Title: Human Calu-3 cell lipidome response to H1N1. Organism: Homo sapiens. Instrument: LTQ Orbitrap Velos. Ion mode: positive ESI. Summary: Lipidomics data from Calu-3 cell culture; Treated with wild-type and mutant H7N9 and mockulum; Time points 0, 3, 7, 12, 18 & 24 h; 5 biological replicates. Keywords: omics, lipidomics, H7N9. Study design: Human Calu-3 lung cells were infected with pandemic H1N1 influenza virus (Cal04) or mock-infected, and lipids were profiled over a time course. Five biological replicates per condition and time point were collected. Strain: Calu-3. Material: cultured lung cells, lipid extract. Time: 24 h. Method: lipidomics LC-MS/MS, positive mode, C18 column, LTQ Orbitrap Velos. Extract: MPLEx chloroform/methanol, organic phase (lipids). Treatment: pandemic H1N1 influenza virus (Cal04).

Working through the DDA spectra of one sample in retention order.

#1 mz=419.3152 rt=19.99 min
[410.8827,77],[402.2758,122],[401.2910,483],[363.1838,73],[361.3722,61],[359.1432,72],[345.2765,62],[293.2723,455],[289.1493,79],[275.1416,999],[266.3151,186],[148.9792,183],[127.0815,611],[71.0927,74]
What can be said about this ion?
Unassigned.

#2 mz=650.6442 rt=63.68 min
[650.6443,440] (C42H84NO3+ (precursor)),[632.6329,999] (C42H82NO2+ (H2O lost)),[614.6232,86] (C42H80NO+ (2 H2O lost)),[368.3886,67] (C24H50NO+),[302.3050,83] (C18H40NO2+),[300.2894,202] (C18H38NO2+),[284.2947,412] (C18H38NO+),[282.2790,194] (C18H36NO+),[266.2852,198] (C18H36N+),[265.2712,278],[264.2683,345] (C18H34N+),[253.2717,73],[252.2683,85] (C17H34N+),[95.0856,55] (C7H11+)
Best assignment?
Cer 18:1;O2/24:0, C42H83NO3, [M+H]+; ceramide by its class-specific fragments.

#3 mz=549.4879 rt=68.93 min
[549.4871,999] (C35H65O4+ (precursor)),[265.2520,122] (C18H33O+),[237.2208,84] (C16H29O+),[211.2051,125] (C14H27O+),[149.1323,99] (C11H17+),[137.1324,106] (C10H17+),[135.1167,208] (C10H15+),[123.1167,221] (C9H15+),[121.1011,195] (C9H13+),[111.1168,122] (C8H15+),[109.1012,353] (C8H13+),[107.0855,59] (C8H11+),[97.1012,233] (C7H13+),[95.0856,505] (C7H11+)
Identity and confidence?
The ion is C35H65O4+.

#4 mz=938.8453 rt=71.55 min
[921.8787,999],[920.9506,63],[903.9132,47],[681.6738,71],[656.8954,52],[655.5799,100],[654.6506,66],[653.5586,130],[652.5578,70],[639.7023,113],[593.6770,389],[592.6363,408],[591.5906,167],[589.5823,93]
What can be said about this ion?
Unassigned.

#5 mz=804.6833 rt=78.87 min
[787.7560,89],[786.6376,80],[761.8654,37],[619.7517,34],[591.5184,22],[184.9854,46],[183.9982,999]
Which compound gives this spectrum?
No annotation.

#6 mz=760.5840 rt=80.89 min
[743.5812,112],[742.7849,92],[742.1720,48],[702.3597,28],[701.4122,22],[700.3617,54],[619.6821,47],[547.3725,94] (C29H56O7P+),[505.1794,49],[504.1749,44],[503.2464,23],[283.1757,25],[281.0844,44],[184.0387,999] (C11H6NO2+)
Which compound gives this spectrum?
The ion is C42H83NO8P+.
